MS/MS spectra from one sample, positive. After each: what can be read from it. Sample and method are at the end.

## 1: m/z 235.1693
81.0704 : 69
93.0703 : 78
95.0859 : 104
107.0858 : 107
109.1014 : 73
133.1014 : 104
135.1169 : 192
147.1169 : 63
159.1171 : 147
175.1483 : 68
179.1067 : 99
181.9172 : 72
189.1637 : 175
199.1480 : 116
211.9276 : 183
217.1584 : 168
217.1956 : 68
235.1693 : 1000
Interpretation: Ion formula C15H23O2+; adduct and structure open. Possibly formed in the source. (p = 1.00). RT 12.0 min.
Peak assignments: m/z 81.0704 C6H9+ (loss of C9H14O2) | m/z 93.0703 C7H9+ (loss of C8H14O2) | m/z 95.0859 C7H11+ (loss of C8H12O2) | m/z 107.0858 C8H11+ (loss of C7H12O2) | m/z 109.1014 C8H13+ (loss of C7H10O2) | m/z 133.1014 C10H13+ (loss of C5H10O2) | m/z 135.1169 C10H15+ (loss of C5H8O2) | m/z 147.1169 C11H15+ (loss of C4H8O2) | m/z 159.1171 C12H15+ (loss of C3H8O2) | m/z 175.1483 C13H19+ (loss of C2H4O2) | m/z 179.1067 C11H15O2+ (loss of C4H8) | m/z 189.1637 C14H21+ (loss of CH2O2) | m/z 199.1480 C15H19+ (loss of 2 H2O) | m/z 217.1584 C15H21O+ (loss of H2O) | m/z 235.1693 precursor

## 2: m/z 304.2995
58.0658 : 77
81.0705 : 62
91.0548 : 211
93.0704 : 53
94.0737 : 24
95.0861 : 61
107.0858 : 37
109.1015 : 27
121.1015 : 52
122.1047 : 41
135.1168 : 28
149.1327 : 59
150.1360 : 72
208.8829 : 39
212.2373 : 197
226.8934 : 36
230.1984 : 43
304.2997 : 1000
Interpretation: Ion formula C21H38N+; adduct and structure open. Class: Benzene and substituted derivatives. (p = 0.99). RT 12.2 min.
Peak assignments: m/z 58.0658 C3H8N+ | m/z 81.0705 C6H9+ | m/z 91.0548 C7H7+ | m/z 93.0704 C7H9+ | m/z 95.0861 C7H11+ | m/z 107.0858 C8H11+ (loss of C13H27N) | m/z 109.1015 C8H13+ (loss of C13H25N) | m/z 121.1015 C9H13+ (loss of C12H25N) | m/z 135.1168 C10H15+ (loss of C11H23N) | m/z 149.1327 C11H17+ (loss of C10H21N) | m/z 212.2373 C14H30N+ (loss of C7H8) | m/z 304.2997 precursor

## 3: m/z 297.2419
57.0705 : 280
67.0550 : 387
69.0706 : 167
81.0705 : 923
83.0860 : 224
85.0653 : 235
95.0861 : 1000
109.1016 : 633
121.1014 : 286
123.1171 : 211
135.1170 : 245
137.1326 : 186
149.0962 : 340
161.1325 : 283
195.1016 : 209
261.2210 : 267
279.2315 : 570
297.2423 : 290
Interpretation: Ion formula C18H33O3+; adduct and structure open. (p = 1.00). RT 12.1 min.
Peak assignments: m/z 57.0705 C4H9+ | m/z 67.0550 C5H7+ | m/z 69.0706 C5H9+ | m/z 81.0705 C6H9+ | m/z 83.0860 C6H11+ | m/z 85.0653 C5H9O+ | m/z 95.0861 C7H11+ | m/z 109.1016 C8H13+ (loss of C10H20O3) | m/z 121.1014 C9H13+ (loss of C9H20O3) | m/z 123.1171 C9H15+ (loss of C9H18O3) | m/z 135.1170 C10H15+ (loss of C8H18O3) | m/z 137.1326 C10H17+ (loss of C8H16O3) | m/z 149.0962 C10H13O+ (loss of C8H20O2) | m/z 161.1325 C12H17+ (loss of C6H16O3) | m/z 297.2423 precursor

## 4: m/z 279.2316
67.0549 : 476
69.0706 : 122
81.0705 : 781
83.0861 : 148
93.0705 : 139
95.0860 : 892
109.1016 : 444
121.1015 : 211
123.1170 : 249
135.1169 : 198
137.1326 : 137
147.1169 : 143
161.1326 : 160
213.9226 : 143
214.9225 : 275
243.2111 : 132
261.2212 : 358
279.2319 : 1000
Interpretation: Ion formula C18H31O2+; adduct and structure open. Class: Fatty Acyls. (p = 1.00) Co-elutes with scan 3, which gives this ion as a fragment: possibly formed in the source. RT 12.1 min.
Peak assignments: m/z 67.0549 C5H7+ | m/z 69.0706 C5H9+ | m/z 81.0705 C6H9+ (loss of C12H22O2) | m/z 83.0861 C6H11+ (loss of C12H20O2) | m/z 93.0705 C7H9+ (loss of C11H22O2) | m/z 95.0860 C7H11+ (loss of C11H20O2) | m/z 109.1016 C8H13+ (loss of C10H18O2) | m/z 121.1015 C9H13+ (loss of C9H18O2) | m/z 123.1170 C9H15+ (loss of C9H16O2) | m/z 135.1169 C10H15+ (loss of C8H16O2) | m/z 137.1326 C10H17+ (loss of C8H14O2) | m/z 147.1169 C11H15+ (loss of C7H16O2) | m/z 161.1326 C12H17+ (loss of C6H14O2) | m/z 243.2111 C18H27+ (loss of 2 H2O) | m/z 261.2212 C18H29O+ (loss of H2O) | m/z 279.2319 precursor

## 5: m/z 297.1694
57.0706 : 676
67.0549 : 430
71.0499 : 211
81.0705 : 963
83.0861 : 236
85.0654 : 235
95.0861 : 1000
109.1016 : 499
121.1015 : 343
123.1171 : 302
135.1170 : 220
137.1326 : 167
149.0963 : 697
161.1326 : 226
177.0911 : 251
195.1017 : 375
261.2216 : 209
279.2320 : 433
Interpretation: Ion C16H25O5+, likely [M+H]+ of C16H24O5; structure open. (p = 0.78). RT 12.1 min.
Peak assignments: m/z 57.0706 C4H9+ | m/z 67.0549 C5H7+ | m/z 71.0499 C4H7O+ | m/z 81.0705 C6H9+ | m/z 83.0861 C6H11+ | m/z 85.0654 C5H9O+ | m/z 95.0861 C7H11+ | m/z 109.1016 C8H13+ (loss of C8H12O5) | m/z 121.1015 C9H13+ (loss of C7H12O5) | m/z 123.1171 C9H15+ (loss of C7H10O5) | m/z 135.1170 C10H15+ (loss of C6H10O5) | m/z 137.1326 C10H17+ (loss of C6H8O5) | m/z 149.0963 C10H13O+ (loss of C6H12O4) | m/z 161.1326 C12H17+ (loss of C4H8O5) | m/z 177.0911 C11H13O2+ (loss of C5H12O3) | m/z 195.1017 C11H15O3+ (loss of C5H10O2)

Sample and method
Species: Spodoptera frugiperda fed on Gossypium (cotton)
Instrument: Q Exactive
Preparation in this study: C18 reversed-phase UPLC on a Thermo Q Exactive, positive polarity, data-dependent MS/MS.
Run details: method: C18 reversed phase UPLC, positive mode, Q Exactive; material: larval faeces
Project: Massive Cotton pos gutcontent faeces
Accession: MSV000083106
